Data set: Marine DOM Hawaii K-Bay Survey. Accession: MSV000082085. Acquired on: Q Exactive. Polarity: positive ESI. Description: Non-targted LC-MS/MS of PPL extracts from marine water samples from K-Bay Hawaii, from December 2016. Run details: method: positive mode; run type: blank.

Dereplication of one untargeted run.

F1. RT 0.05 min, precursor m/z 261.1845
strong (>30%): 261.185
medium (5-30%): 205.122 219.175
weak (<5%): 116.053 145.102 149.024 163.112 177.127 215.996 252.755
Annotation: Composition C17H25O2+; not identified further. Estimated probability 0.92.
Peaks: 261.185 = precursor; 219.175 = C15H23O+ loss of C2H2O; 205.122 = C13H17O2+ loss of C4H8; 177.127 = C12H17O+ loss of C5H8O; 163.112 = C11H15O+ loss of C6H10O
Structure candidates for C17H24O2 [M+H]+, most likely first: 26% CC(=O)Oc1c2cc(C(C)(C)C)cc1CCCCC2; 15% C=C(C)C1C=CC(C)(C(=CC)C(C)=O)C(=O)C1(C)C; 4% 3,6a-diethyl-2,3,5,6,8,9-hexahydro-1H-benzo[f]chromen-7-one, CCC1CCC2=C(CCC3(CC)C(=O)CCC=C23)O1; 55% not listed

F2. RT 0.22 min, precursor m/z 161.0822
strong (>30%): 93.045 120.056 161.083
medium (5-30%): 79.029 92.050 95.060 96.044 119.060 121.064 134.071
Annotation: Composition C8H9N4+; not identified further. Estimated probability 1.00.
Peaks: 161.083 = precursor; 134.071 = C7H8N3+ loss of HCN; 121.064 = C6H7N3+•; 120.056 = C6H6N3+ loss of C2H3N; 119.060 = C7H7N2+ loss of CH2N2; 95.060 = C5H7N2+ loss of C3H2N2; 93.045 = C5H5N2+ loss of C3H4N2; 92.050 = C6H6N+ loss of C2H3N3; 79.029 = C4H3N2+ loss of C4H6N2

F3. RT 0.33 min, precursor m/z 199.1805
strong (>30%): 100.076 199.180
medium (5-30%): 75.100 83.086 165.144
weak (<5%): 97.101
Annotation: Ion C11H23N2O+, likely [M+H]+ of C11H22N2O; structure open. Estimated probability 0.92.
Peaks: 199.180 = precursor; 100.076 = C5H10NO+ loss of C6H13N; 97.101 = C7H13+ loss of C4H10N2O; 83.086 = C6H11+ loss of C5H12N2O
Structure candidates for C11H22N2O [M+H]+, most likely first: 7% O=CNCCCCNC1CCCCC1 (in silico); 3% 5-(cyclohexylamino)pentanamide, NC(=O)CCCCNC1CCCCC1; 3% N-[3-(cyclohexylamino)propyl]acetamide, CC(=O)NCCCNC1CCCCC1 (in silico); 87% not listed

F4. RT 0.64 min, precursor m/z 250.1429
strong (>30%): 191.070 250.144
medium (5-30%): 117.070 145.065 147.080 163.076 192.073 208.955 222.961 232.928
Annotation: Composition C14H20NO3+; not identified further. Estimated probability 1.00.
Peaks: 250.144 = precursor; 191.070 = C11H11O3+ loss of C3H9N; 163.076 = C10H11O2+ loss of C4H9NO; 147.080 = C10H11O+ loss of C4H9NO2; 145.065 = C10H9O+ loss of C4H11NO2; 117.070 = C9H9+ loss of C5H11NO3

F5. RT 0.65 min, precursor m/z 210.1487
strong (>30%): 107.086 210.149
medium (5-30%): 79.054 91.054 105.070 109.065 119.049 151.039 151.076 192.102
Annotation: Composition C12H20NO2+; not identified further. Estimated probability 1.00.
Peaks: 210.149 = precursor; 151.076 = C9H11O2+ loss of C3H9N; 109.065 = C7H9O+ loss of C5H11NO; 107.086 = C8H11+ loss of C4H9NO2; 105.070 = C8H9+ loss of C4H11NO2; 91.054 = C7H7+ loss of C5H13NO2; 79.054 = C6H7+ loss of C6H13NO2

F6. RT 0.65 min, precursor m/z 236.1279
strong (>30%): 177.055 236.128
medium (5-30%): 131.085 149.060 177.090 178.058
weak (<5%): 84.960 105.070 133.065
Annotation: Composition C13H18NO3+; not identified further. Estimated probability 1.00.
Peaks: 236.128 = precursor; 177.090 = C11H13O2+ loss of C2H5NO; 177.055 = C10H9O3+ loss of C3H9N; 149.060 = C9H9O2+ loss of C4H9NO; 133.065 = C9H9O+ loss of C4H9NO2; 131.085 = C10H11+ loss of C3H7NO3; 105.070 = C8H9+ loss of C5H9NO3

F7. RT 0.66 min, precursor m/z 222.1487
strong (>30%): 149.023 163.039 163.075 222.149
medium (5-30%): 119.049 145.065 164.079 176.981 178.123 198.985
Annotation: Composition C13H20NO2+; not identified further. Estimated probability 0.97.
Peaks: 222.149 = precursor; 178.123 = C11H16NO+ loss of C2H4O; 163.075 = C10H11O2+ loss of C3H9N; 145.065 = C10H9O+ loss of C3H11NO; 119.049 = C8H7O+ loss of C5H13NO

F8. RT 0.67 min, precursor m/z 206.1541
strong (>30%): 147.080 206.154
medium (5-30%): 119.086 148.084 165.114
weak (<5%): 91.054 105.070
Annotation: Composition C13H20NO+; not identified further. Estimated probability 1.00.
Peaks: 206.154 = precursor; 147.080 = C10H11O+ loss of C3H9N; 119.086 = C9H11+ loss of C4H9NO; 105.070 = C8H9+ loss of C5H11NO; 91.054 = C7H7+ loss of C6H13NO
Structure candidates, most likely first: 13% CC(=O)c1ccc(CC[N+](C)(C)C)cc1 as [M]+ (in silico); 13% CCCNC1CCc2c(O)cccc2C1 as [M+H]+; 74% not listed

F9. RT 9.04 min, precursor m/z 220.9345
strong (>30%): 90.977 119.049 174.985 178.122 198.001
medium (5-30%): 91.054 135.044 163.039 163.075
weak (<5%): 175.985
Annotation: No annotation.

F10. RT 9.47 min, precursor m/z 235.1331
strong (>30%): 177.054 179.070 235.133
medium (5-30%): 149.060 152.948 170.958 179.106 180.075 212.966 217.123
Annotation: Composition C14H19O3+; not identified further. Estimated probability 1.00.
Peaks: 235.133 = precursor; 217.123 = C14H17O2+ loss of H2O; 179.106 = C11H15O2+ loss of C3H4O; 179.070 = C10H11O3+ loss of C4H8; 177.054 = C10H9O3+ loss of C4H10; 149.060 = C9H9O2+ loss of C5H10O

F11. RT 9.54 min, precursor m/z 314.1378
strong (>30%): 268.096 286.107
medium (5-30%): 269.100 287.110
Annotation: Best structure, with high confidence: Coumarin 314, CCOC(=O)c1cc2cc3c4c(c2oc1=O)CCCN4CCC3 (C18H19NO4, [M+H]+). Likely class: Coumarins and derivatives. Estimated probability 0.94.
Peaks: 286.107 = C16H16NO4+ loss of C2H4; 268.096 = C16H14NO3+ loss of C2H6O
Structure candidates for C18H19NO4 [M+H]+, most likely first: 94% Coumarin 314, CCOC(=O)c1cc2cc3c4c(c2oc1=O)CCCN4CCC3; 6% not listed

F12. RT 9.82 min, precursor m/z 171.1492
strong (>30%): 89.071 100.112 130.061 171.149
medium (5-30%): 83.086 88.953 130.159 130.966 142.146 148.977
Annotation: Ion C9H19N2O+, likely [M+H]+ of C9H18N2O; structure open. Estimated probability 0.91.
Peaks: 171.149 = precursor; 100.112 = C6H14N+ loss of C3H5NO; 89.071 = C3H9N2O+ loss of C6H10; 83.086 = C6H11+ loss of C3H8N2O
Structure candidates for C9H18N2O [M+H]+, most likely first: 19% 2-amino-N-cyclohexylpropanamide, CC(N)C(=O)NC1CCCCC1; 8% 1-Cyclohexyl-3-ethylurea, CCNC(=O)NC1CCCCC1; 73% not listed

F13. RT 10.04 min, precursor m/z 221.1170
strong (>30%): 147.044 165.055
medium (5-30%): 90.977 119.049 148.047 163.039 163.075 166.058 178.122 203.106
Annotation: Composition C13H17O3+; not identified further. Likely class: Cinnamic acids and derivatives. Estimated probability 1.00.
Peaks: 203.106 = C13H15O2+ loss of H2O; 165.055 = C9H9O3+ loss of C4H8; 163.075 = C10H11O2+ loss of C3H6O; 163.039 = C9H7O3+ loss of C4H10; 147.044 = C9H7O2+ loss of C4H10O; 119.049 = C8H7O+ loss of C5H10O2

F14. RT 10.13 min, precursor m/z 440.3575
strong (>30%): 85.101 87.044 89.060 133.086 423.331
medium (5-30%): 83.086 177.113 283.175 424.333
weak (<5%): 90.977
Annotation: Ion C22H50NO7+, likely [M+NH4]+ of C22H46O7; structure open. Likely class: Organooxygen compounds. Estimated probability 0.99.
Peaks: 423.331 = C22H47O7+ loss of NH3; 283.175 = C12H27O7+ loss of C10H23N; 177.113 = C8H17O4+; 133.086 = C6H13O3+; 89.060 = C4H9O2+; 87.044 = C4H7O2+; 85.101 = C6H13+; 83.086 = C6H11+
Structure candidates for C22H46O7 [M+NH4]+, most likely first: 47% CCCCCCCCCCOCCOCCOCCOCCOCCOCCO; 4% CC(C)CCCCCCCOCCOCCOCCOCCOCCOCCO; 49% not listed

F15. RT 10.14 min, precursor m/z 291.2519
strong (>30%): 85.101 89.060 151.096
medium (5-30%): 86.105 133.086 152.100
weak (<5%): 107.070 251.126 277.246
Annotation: Ion C16H35O4+, likely [M+H]+ of C16H34O4; structure open. Likely class: Organooxygen compounds. Estimated probability 0.99.
Peaks: 151.096 = C6H15O4+ loss of C10H20; 107.070 = C4H11O3+ loss of C12H24O; 85.101 = C6H13+
Structure candidates for C16H34O4 [M+H]+, most likely first: 30% 2-[2-(2-decoxyethoxy)ethoxy]ethanol, CCCCCCCCCCOCCOCCOCCO; 16% 2-[2-[2-(8-methylnonoxy)ethoxy]ethoxy]ethanol, CC(C)CCCCCCCOCCOCCOCCO; 6% 2-[2-[2-(7-methylnonoxy)ethoxy]ethoxy]ethanol, CCC(C)CCCCCCOCCOCCOCCO; 6% 2-[2-[2-(3-methylnonoxy)ethoxy]ethoxy]ethanol, CCCCCCC(C)CCOCCOCCOCCO; 42% not listed

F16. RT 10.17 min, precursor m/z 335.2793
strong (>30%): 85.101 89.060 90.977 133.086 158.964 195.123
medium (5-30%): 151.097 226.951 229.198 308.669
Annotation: Ion C18H39O5+, likely [M+H]+ of C18H38O5; structure open. Likely class: Organooxygen compounds. Estimated probability 0.94.
Peaks: 195.123 = C8H19O5+ loss of C10H20; 151.097 = C6H15O4+ loss of C12H24O; 85.101 = C6H13+
Structure candidates for C18H38O5 [M+H]+, most likely first: 44% 2-[2-[2-(2-decoxyethoxy)ethoxy]ethoxy]ethanol, CCCCCCCCCCOCCOCCOCCOCCO; 4% 2-[2-[2-[2-(8-methylnonoxy)ethoxy]ethoxy]ethoxy]ethanol, CC(C)CCCCCCCOCCOCCOCCOCCO; 3% 2-[2-[2-[2-(3-methylnonoxy)ethoxy]ethoxy]ethoxy]ethanol, CCCCCCC(C)CCOCCOCCOCCOCCO; 49% not listed

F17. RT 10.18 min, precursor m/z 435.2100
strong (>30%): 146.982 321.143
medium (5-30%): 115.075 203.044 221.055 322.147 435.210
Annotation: Ion C18H37NaO8P+, likely [M+Na]+ of C18H37O8P; structure open. Likely class: Organic phosphoric acids and derivatives. Estimated probability 0.98.
Peaks: 435.210 = precursor; 321.143 = C12H27NaO6P+ loss of C6H10O2; 221.055 = C6H15NaO5P+; 203.044 = C6H13NaO4P+; 146.982 = C2H5NaO4P+; 115.075 = C6H11O2+
Structure candidates for C18H37O8P [M+Na]+, most likely first: 11% bis(2-butoxyethyl) 2-(4-oxobutoxy)ethyl phosphate, CCCCOCCOP(=O)(OCCOCCCC)OCCOCCCC=O; 8% CCCCOCCOP(=O)(OCCOCCCC)OCCOC(=O)CCC (in silico); 3% CCCCOCCOP(=O)(OCCOCCCC)OCCOC(=O)C(C)C (in silico); 78% not listed

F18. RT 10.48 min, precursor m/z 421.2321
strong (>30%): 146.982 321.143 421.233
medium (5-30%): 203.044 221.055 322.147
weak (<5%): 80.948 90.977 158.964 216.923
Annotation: Ion C18H39NaO7P+, likely [M+Na]+ of C18H39O7P; structure open. Likely class: Organic phosphoric acids and derivatives. Estimated probability 0.98.
Peaks: 421.233 = precursor; 321.143 = C12H27NaO6P+ loss of C6H12O; 221.055 = C6H15NaO5P+; 203.044 = C6H13NaO4P+; 146.982 = C2H5NaO4P+
Structure candidates for C18H39O7P [M+Na]+, most likely first: 17% Tri(butoxyethyl)phosphate, CCCCOCCOP(=O)(OCCOCCCC)OCCOCCCC; 83% not listed

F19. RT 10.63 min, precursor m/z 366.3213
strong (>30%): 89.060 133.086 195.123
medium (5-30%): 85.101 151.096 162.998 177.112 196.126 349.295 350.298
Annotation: Ion C19H44NO5+, likely [M+NH4]+ of C19H40O5; structure open. Likely class: Organooxygen compounds. Estimated probability 0.99.
Peaks: 349.295 = C19H41O5+ loss of NH3; 195.123 = C8H19O5+ loss of C11H25N; 151.096 = C6H15O4+; 85.101 = C6H13+
Structure candidates for C19H40O5 [M+NH4]+, most likely first: 49% 2-[2-[2-(2-undecoxyethoxy)ethoxy]ethoxy]ethanol, CCCCCCCCCCCOCCOCCOCCOCCO; 51% not listed

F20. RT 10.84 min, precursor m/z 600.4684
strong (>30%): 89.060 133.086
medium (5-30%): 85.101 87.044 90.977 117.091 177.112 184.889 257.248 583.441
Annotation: Ion C30H66NO10+, likely [M+NH4]+ of C30H62O10; structure open. Likely class: Organooxygen compounds. Estimated probability 0.95.
Peaks: 583.441 = C30H63O10+ loss of NH3; 257.248 = C16H33O2+; 177.112 = C8H17O4+; 133.086 = C6H13O3+; 117.091 = C6H13O2+; 89.060 = C4H9O2+; 87.044 = C4H7O2+; 85.101 = C6H13+
Structure candidates for C30H62O10 [M+NH4]+, most likely first: 51% CCCCCCCCCCOCC(C)OCC(C)OCCOCCOCCOCCOCCOCCOCCO; 3% Polidocanol, CCCCCCCCCCCCOCCOCCOCCOCCOCCOCCOCCOCCOCCO; 46% not listed
